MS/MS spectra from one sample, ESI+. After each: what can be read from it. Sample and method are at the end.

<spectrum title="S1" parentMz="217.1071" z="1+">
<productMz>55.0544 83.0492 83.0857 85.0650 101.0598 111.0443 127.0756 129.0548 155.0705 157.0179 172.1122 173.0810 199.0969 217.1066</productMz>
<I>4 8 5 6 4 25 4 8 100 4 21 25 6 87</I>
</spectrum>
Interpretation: No annotation. Retention 578 s.

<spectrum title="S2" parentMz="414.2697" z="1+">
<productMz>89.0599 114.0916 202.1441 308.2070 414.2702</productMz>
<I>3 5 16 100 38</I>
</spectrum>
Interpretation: Ion C18H40NO9+, likely [M+H]+ of C18H39NO9; structure open. Class: Benzene and substituted derivatives. (p = 0.98). Retention 521 s.
Ranked candidates for C18H39NO9 [M+H]+: 0.41 OCCOCCOCCN(CCOCCOCCO)CCOCCOCCO | 0.59 not listed
Peaks: 114.0916 C6H12NO+ | 202.1441 C10H20NO3+ | 308.2070 C14H30NO6+ | 414.2702 C18H40NO9+ (precursor)

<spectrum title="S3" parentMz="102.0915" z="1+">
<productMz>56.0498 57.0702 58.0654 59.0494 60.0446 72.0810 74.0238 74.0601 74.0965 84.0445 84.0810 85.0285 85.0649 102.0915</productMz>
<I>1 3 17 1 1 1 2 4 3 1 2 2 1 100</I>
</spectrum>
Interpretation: Composition C5H12NO+; not identified further. (p = 1.00). Retention 550 s.
Peaks: 56.0498 C3H6N+ loss of C2H6O | 57.0702 C4H9+ loss of CH3NO | 58.0654 C3H8N+ loss of C2H4O | 59.0494 C3H7O+ loss of C2H5N | 60.0446 C2H6NO+ loss of C3H6 | 74.0601 C3H8NO+ loss of C2H4 | 74.0965 C4H12N+ loss of CO | 84.0810 C5H10N+ loss of H2O | 85.0649 C5H9O+ loss of NH3 | 102.0915 C5H12NO+ (precursor)

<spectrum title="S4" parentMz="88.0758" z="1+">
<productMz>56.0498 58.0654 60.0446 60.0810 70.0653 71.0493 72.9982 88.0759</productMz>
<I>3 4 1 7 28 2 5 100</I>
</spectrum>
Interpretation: Ion C4H10NO+, likely [M+H]+ of C4H9NO; structure open. (p = 0.92). Retention 530 s.
Ranked candidates for C4H9NO [M+H]+: 0.07 3-iminobutan-2-ol, CC(=N)C(C)O | 0.07 4-iminobutan-2-ol, CC(O)CC=N | 0.05 4-iminobutan-1-ol, N=CCCCO | 0.81 not listed
Peaks: 56.0498 C3H6N+ loss of CH4O | 58.0654 C3H8N+ loss of CH2O | 60.0810 C3H10N+ loss of CO | 70.0653 C4H8N+ loss of H2O | 71.0493 C4H7O+ loss of NH3 | 88.0759 C4H10NO+ (precursor)

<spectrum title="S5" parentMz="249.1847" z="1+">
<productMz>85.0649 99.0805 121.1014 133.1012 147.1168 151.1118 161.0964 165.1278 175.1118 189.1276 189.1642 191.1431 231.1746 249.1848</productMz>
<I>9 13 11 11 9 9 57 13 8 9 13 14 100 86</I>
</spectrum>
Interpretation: Composition C16H25O2+; not identified further. (p = 1.00). Retention 500 s.
Peaks: 85.0649 C5H9O+ | 99.0805 C6H11O+ | 121.1014 C9H13+ | 133.1012 C10H13+ | 147.1168 C11H15+ | 151.1118 C10H15O+ loss of C6H10O | 161.0964 C11H13O+ loss of C5H12O | 165.1278 C11H17O+ loss of C5H8O | 175.1118 C12H15O+ loss of C4H10O | 189.1276 C13H17O+ loss of C3H8O | 189.1642 C14H21+ loss of C2H4O2 | 191.1431 C13H19O+ loss of C3H6O | 231.1746 C16H23O+ loss of H2O | 249.1848 C16H25O2+ (precursor)

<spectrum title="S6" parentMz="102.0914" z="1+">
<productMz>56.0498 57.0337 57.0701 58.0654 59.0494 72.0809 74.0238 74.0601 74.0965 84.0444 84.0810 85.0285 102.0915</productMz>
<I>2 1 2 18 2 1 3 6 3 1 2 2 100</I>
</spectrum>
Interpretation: Composition C5H12NO+; not identified further. (p = 1.00). Retention 476 s.
Peaks: 56.0498 C3H6N+ loss of C2H6O | 57.0701 C4H9+ loss of CH3NO | 58.0654 C3H8N+ loss of C2H4O | 59.0494 C3H7O+ loss of C2H5N | 74.0601 C3H8NO+ loss of C2H4 | 74.0965 C4H12N+ loss of CO | 84.0810 C5H10N+ loss of H2O | 102.0915 C5H12NO+ (precursor)

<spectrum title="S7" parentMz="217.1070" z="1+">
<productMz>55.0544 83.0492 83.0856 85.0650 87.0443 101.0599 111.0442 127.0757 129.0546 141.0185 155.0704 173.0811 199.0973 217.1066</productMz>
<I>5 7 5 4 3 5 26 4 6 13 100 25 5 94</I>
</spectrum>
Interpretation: Composition C10H17O5+; not identified further. (p = 0.99). Retention 471 s.
Peaks: 55.0544 C4H7+ | 83.0492 C5H7O+ | 83.0856 C6H11+ | 85.0650 C5H9O+ | 101.0599 C5H9O2+ | 111.0442 C6H7O2+ | 127.0757 C7H11O2+ loss of C3H6O3 | 129.0546 C6H9O3+ loss of C4H8O2 | 155.0704 C8H11O3+ loss of C2H6O2 | 173.0811 C8H13O4+ loss of C2H4O | 199.0973 C10H15O4+ loss of H2O | 217.1066 C10H17O5+ (precursor)

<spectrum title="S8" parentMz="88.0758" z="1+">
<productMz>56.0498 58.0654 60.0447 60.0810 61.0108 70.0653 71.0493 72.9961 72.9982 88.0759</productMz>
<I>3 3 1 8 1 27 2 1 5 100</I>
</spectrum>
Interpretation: Ion C4H10NO+, likely [M+H]+ of C4H9NO; structure open. (p = 0.79). Retention 560 s.
Ranked candidates for C4H9NO [M+H]+: 0.04 2-methylazetidin-2-ol, CC1(O)CCN1 | 0.04 3-aminobut-3-en-2-ol, C=C(N)C(C)O | 0.03 1-imino-2-methylpropan-2-ol, CC(C)(O)C=N | 0.89 not listed
Peaks: 56.0498 C3H6N+ loss of CH4O | 58.0654 C3H8N+ loss of CH2O | 60.0447 C2H6NO+ loss of C2H4 | 60.0810 C3H10N+ loss of CO | 70.0653 C4H8N+ loss of H2O | 71.0493 C4H7O+ loss of NH3 | 88.0759 C4H10NO+ (precursor)

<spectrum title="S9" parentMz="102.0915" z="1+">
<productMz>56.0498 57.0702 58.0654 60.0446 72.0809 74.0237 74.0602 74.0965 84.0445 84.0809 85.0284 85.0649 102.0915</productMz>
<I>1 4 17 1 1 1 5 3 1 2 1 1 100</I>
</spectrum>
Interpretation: Composition C5H12NO+; not identified further. (p = 1.00). Retention 561 s.
Peaks: 56.0498 C3H6N+ loss of C2H6O | 57.0702 C4H9+ loss of CH3NO | 58.0654 C3H8N+ loss of C2H4O | 74.0602 C3H8NO+ loss of C2H4 | 74.0965 C4H12N+ loss of CO | 84.0809 C5H10N+ loss of H2O | 85.0649 C5H9O+ loss of NH3 | 102.0915 C5H12NO+ (precursor)

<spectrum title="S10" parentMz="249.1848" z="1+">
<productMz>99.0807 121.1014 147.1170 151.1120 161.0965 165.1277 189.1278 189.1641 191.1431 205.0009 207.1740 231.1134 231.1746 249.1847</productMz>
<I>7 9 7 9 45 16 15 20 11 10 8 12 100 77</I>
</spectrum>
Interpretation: Ion C16H25O2+, likely [M+H]+ of C16H24O2; structure open. (p = 0.78). Retention 526 s.
Peaks: 99.0807 C6H11O+ | 121.1014 C9H13+ | 147.1170 C11H15+ | 151.1120 C10H15O+ loss of C6H10O | 161.0965 C11H13O+ loss of C5H12O | 165.1277 C11H17O+ loss of C5H8O | 189.1278 C13H17O+ loss of C3H8O | 189.1641 C14H21+ loss of C2H4O2 | 191.1431 C13H19O+ loss of C3H6O | 207.1740 C14H23O+ loss of C2H2O | 231.1746 C16H23O+ loss of H2O | 249.1847 C16H25O2+ (precursor)

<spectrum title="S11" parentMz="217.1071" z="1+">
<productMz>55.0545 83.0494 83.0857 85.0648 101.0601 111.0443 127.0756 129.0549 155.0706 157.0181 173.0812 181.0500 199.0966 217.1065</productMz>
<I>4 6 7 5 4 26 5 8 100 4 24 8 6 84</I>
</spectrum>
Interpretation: No confident match or formula. Retention 525 s.

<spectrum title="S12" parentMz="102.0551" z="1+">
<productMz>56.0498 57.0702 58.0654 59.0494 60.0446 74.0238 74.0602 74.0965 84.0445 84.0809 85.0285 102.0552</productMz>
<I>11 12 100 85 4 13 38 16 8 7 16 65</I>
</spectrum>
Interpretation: Ion C4H8NO2+, likely [M+H]+ of C4H7NO2; structure open. (p = 0.96). Retention 480 s.
Ranked candidates for C4H7NO2 [M+H]+: 0.32 prop-2-enyl carbamate, C=CCOC(N)=O | 0.68 not listed
Peaks: 56.0498 C3H6N+ loss of CH2O2 | 58.0654 C3H8N+ loss of CO2 | 59.0494 C3H7O+ loss of HNCO | 74.0238 C2H4NO2+ loss of C2H4 | 74.0602 C3H8NO+ loss of CO | 84.0445 C4H6NO+ loss of H2O | 85.0285 C4H5O2+ loss of NH3 | 102.0552 C4H8NO2+ (precursor)

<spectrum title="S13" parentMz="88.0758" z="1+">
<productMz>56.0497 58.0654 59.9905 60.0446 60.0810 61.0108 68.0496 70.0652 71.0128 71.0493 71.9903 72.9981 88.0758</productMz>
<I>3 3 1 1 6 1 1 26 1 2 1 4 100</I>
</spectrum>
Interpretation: Ion C4H10NO+, likely [M+H]+ of C4H9NO; structure open. (p = 0.91). Retention 498 s.
Ranked candidates for C4H9NO [M+H]+: 0.07 3-iminobutan-2-ol, CC(=N)C(C)O | 0.07 4-iminobutan-2-ol, CC(O)CC=N | 0.05 4-iminobutan-1-ol, N=CCCCO | 0.81 not listed
Peaks: 56.0497 C3H6N+ loss of CH4O | 58.0654 C3H8N+ loss of CH2O | 60.0810 C3H10N+ loss of CO | 70.0652 C4H8N+ loss of H2O | 71.0493 C4H7O+ loss of NH3 | 88.0758 C4H10NO+ (precursor)

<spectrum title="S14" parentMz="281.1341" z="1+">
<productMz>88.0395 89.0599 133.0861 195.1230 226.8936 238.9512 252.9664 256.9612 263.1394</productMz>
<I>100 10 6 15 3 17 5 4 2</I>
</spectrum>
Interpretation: Ion C10H21N2O7+, likely [M+H]+ of C10H20N2O7; structure open. Class: Carboxylic acids and derivatives. (p = 0.93). Retention 580 s.
Ranked candidates for C10H20N2O7 [M+H]+: 0.35 2-[2-[2-(2-carbamoyloxyethoxy)ethoxy]ethoxy]ethyl carbamate, NC(=O)OCCOCCOCCOCCOC(N)=O | 0.12 NC(=O)NC(=O)OCCOCCOCCOCCO (in silico) | 0.53 not listed
Peaks: 88.0395 C3H6NO2+ | 89.0599 C4H9O2+ | 133.0861 C6H13O3+ | 195.1230 C8H19O5+ loss of C2H2N2O2

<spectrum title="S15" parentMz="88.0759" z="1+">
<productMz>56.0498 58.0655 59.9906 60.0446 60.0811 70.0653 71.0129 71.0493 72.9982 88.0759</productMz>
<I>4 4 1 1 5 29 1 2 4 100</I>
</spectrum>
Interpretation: Composition C4H10NO+; not identified further. (p = 1.00). Retention 487 s.
Peaks: 56.0498 C3H6N+ loss of CH4O | 58.0655 C3H8N+ loss of CH2O | 60.0446 C2H6NO+ loss of C2H4 | 60.0811 C3H10N+ loss of CO | 70.0653 C4H8N+ loss of H2O | 71.0493 C4H7O+ loss of NH3 | 88.0759 C4H10NO+ (precursor)

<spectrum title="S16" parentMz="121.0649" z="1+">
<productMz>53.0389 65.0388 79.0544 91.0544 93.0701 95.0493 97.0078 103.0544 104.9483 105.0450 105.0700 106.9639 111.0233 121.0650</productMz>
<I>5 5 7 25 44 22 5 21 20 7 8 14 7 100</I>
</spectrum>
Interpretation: Composition C8H9O+; not identified further. (p = 1.00). Retention 520 s.
Peaks: 53.0389 C4H5+ loss of C4H4O | 65.0388 C5H5+ loss of C3H4O | 79.0544 C6H7+ loss of C2H2O | 91.0544 C7H7+ loss of CH2O | 93.0701 C7H9+ loss of CO | 95.0493 C6H7O+ loss of C2H2 | 103.0544 C8H7+ loss of H2O | 121.0650 C8H9O+ (precursor)

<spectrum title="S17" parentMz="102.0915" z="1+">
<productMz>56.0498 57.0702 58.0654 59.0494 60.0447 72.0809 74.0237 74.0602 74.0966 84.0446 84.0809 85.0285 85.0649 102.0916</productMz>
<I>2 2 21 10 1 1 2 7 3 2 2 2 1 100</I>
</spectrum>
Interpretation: Composition C5H12NO+; not identified further. (p = 1.00). Retention 487 s.
Peaks: 56.0498 C3H6N+ loss of C2H6O | 57.0702 C4H9+ loss of CH3NO | 58.0654 C3H8N+ loss of C2H4O | 59.0494 C3H7O+ loss of C2H5N | 74.0602 C3H8NO+ loss of C2H4 | 74.0966 C4H12N+ loss of CO | 84.0809 C5H10N+ loss of H2O | 102.0916 C5H12NO+ (precursor)

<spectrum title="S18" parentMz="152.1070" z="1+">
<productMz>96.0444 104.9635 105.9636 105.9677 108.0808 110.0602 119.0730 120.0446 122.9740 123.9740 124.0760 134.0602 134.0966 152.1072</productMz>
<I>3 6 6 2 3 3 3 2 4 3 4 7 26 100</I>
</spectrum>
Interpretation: Composition C9H14NO+; not identified further. (p = 0.98). Retention 568 s.
Peaks: 96.0444 C5H6NO+ loss of C4H8 | 108.0808 C7H10N+ loss of C2H4O | 110.0602 C6H8NO+ loss of C3H6 | 119.0730 C8H9N+• | 124.0760 C7H10NO+ loss of C2H4 | 134.0966 C9H12N+ loss of H2O | 152.1072 C9H14NO+ (precursor)

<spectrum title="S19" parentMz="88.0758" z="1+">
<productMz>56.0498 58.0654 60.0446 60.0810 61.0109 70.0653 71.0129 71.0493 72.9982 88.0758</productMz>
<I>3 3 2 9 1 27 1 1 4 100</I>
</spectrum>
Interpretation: Composition C4H10NO+; not identified further. (p = 0.91). Retention 547 s.
Peaks: 56.0498 C3H6N+ loss of CH4O | 58.0654 C3H8N+ loss of CH2O | 60.0446 C2H6NO+ loss of C2H4 | 60.0810 C3H10N+ loss of CO | 70.0653 C4H8N+ loss of H2O | 71.0493 C4H7O+ loss of NH3 | 88.0758 C4H10NO+ (precursor)

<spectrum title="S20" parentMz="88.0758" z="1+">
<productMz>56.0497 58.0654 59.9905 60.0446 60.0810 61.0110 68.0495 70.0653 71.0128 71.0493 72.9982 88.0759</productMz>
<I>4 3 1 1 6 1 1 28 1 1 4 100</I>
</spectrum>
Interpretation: Ion C4H10NO+, likely [M+H]+ of C4H9NO; structure open. (p = 1.00). Retention 519 s.
Ranked candidates for C4H9NO [M+H]+: 0.16 2-(1-Aziridinyl)ethanol, OCCN1CC1 | 0.03 butanal oxime, CCCC=NO | 0.03 N-propylformamide, CCCNC=O | 0.78 not listed
Peaks: 56.0497 C3H6N+ loss of CH4O | 58.0654 C3H8N+ loss of CH2O | 60.0446 C2H6NO+ loss of C2H4 | 60.0810 C3H10N+ loss of CO | 70.0653 C4H8N+ loss of H2O | 71.0493 C4H7O+ loss of NH3 | 88.0759 C4H10NO+ (precursor)

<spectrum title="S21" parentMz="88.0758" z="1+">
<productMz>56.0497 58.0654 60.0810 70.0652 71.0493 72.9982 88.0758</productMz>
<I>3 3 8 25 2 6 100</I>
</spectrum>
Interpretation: Ion C4H10NO+, likely [M+H]+ of C4H9NO; structure open. (p = 0.92). Retention 570 s.
Ranked candidates for C4H9NO [M+H]+: 0.07 3-iminobutan-2-ol, CC(=N)C(C)O | 0.07 4-iminobutan-2-ol, CC(O)CC=N | 0.05 4-iminobutan-1-ol, N=CCCCO | 0.81 not listed
Peaks: 56.0497 C3H6N+ loss of CH4O | 58.0654 C3H8N+ loss of CH2O | 60.0810 C3H10N+ loss of CO | 70.0652 C4H8N+ loss of H2O | 71.0493 C4H7O+ loss of NH3 | 88.0758 C4H10NO+ (precursor)

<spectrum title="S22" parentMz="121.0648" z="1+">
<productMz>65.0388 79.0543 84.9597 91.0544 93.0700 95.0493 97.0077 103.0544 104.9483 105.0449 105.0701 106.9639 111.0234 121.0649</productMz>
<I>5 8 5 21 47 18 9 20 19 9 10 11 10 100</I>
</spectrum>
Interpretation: Composition C8H9O+; not identified further. (p = 1.00). Retention 501 s.
Peaks: 65.0388 C5H5+ loss of C3H4O | 79.0543 C6H7+ loss of C2H2O | 91.0544 C7H7+ loss of CH2O | 93.0700 C7H9+ loss of CO | 95.0493 C6H7O+ loss of C2H2 | 103.0544 C8H7+ loss of H2O | 121.0649 C8H9O+ (precursor)

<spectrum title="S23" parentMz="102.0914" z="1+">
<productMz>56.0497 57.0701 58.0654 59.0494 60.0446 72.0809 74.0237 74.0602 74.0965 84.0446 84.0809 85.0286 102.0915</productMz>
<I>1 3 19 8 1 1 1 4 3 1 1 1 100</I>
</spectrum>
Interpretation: Composition C5H12NO+; not identified further. (p = 1.00). Retention 582 s.
Peaks: 56.0497 C3H6N+ loss of C2H6O | 57.0701 C4H9+ loss of CH3NO | 58.0654 C3H8N+ loss of C2H4O | 59.0494 C3H7O+ loss of C2H5N | 74.0602 C3H8NO+ loss of C2H4 | 74.0965 C4H12N+ loss of CO | 84.0809 C5H10N+ loss of H2O | 102.0915 C5H12NO+ (precursor)

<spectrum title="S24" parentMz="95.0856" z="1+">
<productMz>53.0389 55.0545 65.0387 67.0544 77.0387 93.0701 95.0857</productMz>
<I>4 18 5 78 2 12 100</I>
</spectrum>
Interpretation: Composition C7H11+; not identified further. (p = 1.00). Retention 507 s.
Peaks: 53.0389 C4H5+ loss of C3H6 | 55.0545 C4H7+ loss of C3H4 | 65.0387 C5H5+ loss of C2H6 | 67.0544 C5H7+ loss of C2H4 | 95.0857 C7H11+ (precursor)

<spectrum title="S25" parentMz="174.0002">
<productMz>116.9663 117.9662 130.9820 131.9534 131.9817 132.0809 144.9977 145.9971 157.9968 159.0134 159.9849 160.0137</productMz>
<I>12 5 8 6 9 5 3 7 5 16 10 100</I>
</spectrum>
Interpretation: Unassigned. Retention 515 s.

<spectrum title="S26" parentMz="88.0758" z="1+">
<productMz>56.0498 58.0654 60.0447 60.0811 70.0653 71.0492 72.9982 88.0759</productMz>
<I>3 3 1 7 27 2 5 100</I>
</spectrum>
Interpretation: Composition C4H10NO+; not identified further. (p = 1.00). Retention 508 s.
Peaks: 56.0498 C3H6N+ loss of CH4O | 58.0654 C3H8N+ loss of CH2O | 60.0811 C3H10N+ loss of CO | 70.0653 C4H8N+ loss of H2O | 71.0492 C4H7O+ loss of NH3 | 88.0759 C4H10NO+ (precursor)

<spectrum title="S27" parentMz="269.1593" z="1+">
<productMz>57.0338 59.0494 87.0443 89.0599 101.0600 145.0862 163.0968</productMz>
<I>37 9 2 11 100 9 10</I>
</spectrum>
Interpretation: Ion C11H25O7+, likely [M+H]+ of C11H24O7; structure open. (p = 1.00). Retention 534 s.
Ranked candidates for C11H24O7 [M+H]+: 0.21 1,3-bis[2-(2-hydroxyethoxy)ethoxy]propan-2-ol, OCCOCCOCC(O)COCCOCCO | 0.09 2-[2-[2,3-bis(2-hydroxyethoxy)propoxy]ethoxy]ethanol, OCCOCCOCC(COCCO)OCCO | 0.07 2-[2-[1,3-bis(2-hydroxyethoxy)propan-2-yloxy]ethoxy]ethanol, OCCOCCOC(COCCO)COCCO | 0.03 OCCOCCOCC(CO)OCCOCCO (in silico) | 0.60 not listed
Peaks: 57.0338 C3H5O+ | 59.0494 C3H7O+ | 89.0599 C4H9O2+ | 101.0600 C5H9O2+ | 145.0862 C7H13O3+ | 163.0968 C7H15O4+

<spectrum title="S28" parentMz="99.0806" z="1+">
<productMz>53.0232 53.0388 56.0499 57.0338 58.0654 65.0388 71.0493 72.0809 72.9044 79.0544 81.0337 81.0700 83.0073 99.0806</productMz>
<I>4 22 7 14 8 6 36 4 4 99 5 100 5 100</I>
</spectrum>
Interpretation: Ion C6H11O+, likely [M+H]+ of C6H10O; structure open. (p = 0.99). Retention 564 s.
Ranked candidates for C6H10O [M+H]+: 0.17 Methylpentynol, C#CC(C)(O)CC | 0.06 Cyclohexanone, O=C1CCCCC1 | 0.05 1-cyclobutylethanone, CC(=O)C1CCC1 | 0.72 not listed
Peaks: 53.0388 C4H5+ loss of C2H6O | 57.0338 C3H5O+ loss of C3H6 | 65.0388 C5H5+ loss of CH6O | 71.0493 C4H7O+ loss of C2H4 | 81.0700 C6H9+ loss of H2O | 99.0806 C6H11O+ (precursor)

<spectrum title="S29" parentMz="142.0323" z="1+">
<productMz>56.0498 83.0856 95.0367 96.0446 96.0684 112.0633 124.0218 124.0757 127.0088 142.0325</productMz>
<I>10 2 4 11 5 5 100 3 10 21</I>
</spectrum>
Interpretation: Composition C6H8NOS+; not identified further. (p = 1.00). Retention 491 s.
Peaks: 56.0498 C3H6N+ loss of C3H2OS | 96.0446 C5H6NO+ loss of CH2S | 124.0218 C6H6NS+ loss of H2O | 142.0325 C6H8NOS+ (precursor)

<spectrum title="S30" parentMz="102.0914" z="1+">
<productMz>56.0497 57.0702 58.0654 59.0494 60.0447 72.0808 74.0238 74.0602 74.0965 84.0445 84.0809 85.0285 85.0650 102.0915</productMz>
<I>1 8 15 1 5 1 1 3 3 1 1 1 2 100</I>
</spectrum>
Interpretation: Composition C5H12NO+; not identified further. (p = 1.00). Retention 528 s.
Peaks: 56.0497 C3H6N+ loss of C2H6O | 57.0702 C4H9+ loss of CH3NO | 58.0654 C3H8N+ loss of C2H4O | 59.0494 C3H7O+ loss of C2H5N | 60.0447 C2H6NO+ loss of C3H6 | 74.0602 C3H8NO+ loss of C2H4 | 74.0965 C4H12N+ loss of CO | 84.0809 C5H10N+ loss of H2O | 85.0650 C5H9O+ loss of NH3 | 102.0915 C5H12NO+ (precursor)

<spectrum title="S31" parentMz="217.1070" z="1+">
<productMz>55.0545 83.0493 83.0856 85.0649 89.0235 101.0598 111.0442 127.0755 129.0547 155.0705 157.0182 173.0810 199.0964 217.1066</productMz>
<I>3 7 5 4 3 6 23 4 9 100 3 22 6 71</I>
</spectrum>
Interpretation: No confident match or formula. Retention 503 s.

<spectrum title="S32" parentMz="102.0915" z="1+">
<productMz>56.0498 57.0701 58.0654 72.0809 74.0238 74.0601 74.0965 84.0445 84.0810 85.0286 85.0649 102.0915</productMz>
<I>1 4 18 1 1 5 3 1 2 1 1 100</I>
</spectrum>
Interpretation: Composition C5H12NO+; not identified further. (p = 1.00). Retention 518 s.
Peaks: 56.0498 C3H6N+ loss of C2H6O | 57.0701 C4H9+ loss of CH3NO | 58.0654 C3H8N+ loss of C2H4O | 72.0809 C4H10N+ loss of CH2O | 74.0601 C3H8NO+ loss of C2H4 | 74.0965 C4H12N+ loss of CO | 84.0810 C5H10N+ loss of H2O | 102.0915 C5H12NO+ (precursor)

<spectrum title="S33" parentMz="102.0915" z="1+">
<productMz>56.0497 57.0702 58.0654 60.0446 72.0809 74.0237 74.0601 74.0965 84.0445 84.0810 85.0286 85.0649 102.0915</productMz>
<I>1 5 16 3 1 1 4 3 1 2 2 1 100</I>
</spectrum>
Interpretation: Composition C5H12NO+; not identified further. (p = 1.00). Retention 539 s.
Peaks: 56.0497 C3H6N+ loss of C2H6O | 57.0702 C4H9+ loss of CH3NO | 58.0654 C3H8N+ loss of C2H4O | 60.0446 C2H6NO+ loss of C3H6 | 74.0601 C3H8NO+ loss of C2H4 | 74.0965 C4H12N+ loss of CO | 84.0810 C5H10N+ loss of H2O | 85.0649 C5H9O+ loss of NH3 | 102.0915 C5H12NO+ (precursor)

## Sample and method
Mass spectrometer: Q Exactive HF
Preparation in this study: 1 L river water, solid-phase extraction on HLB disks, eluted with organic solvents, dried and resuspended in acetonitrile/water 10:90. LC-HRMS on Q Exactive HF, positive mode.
Setting: river, Luxembourg monitoring
Extract: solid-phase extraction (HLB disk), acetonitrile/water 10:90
Material: river surface water
Method: LC-HRMS Q Exactive HF, positive mode
Project: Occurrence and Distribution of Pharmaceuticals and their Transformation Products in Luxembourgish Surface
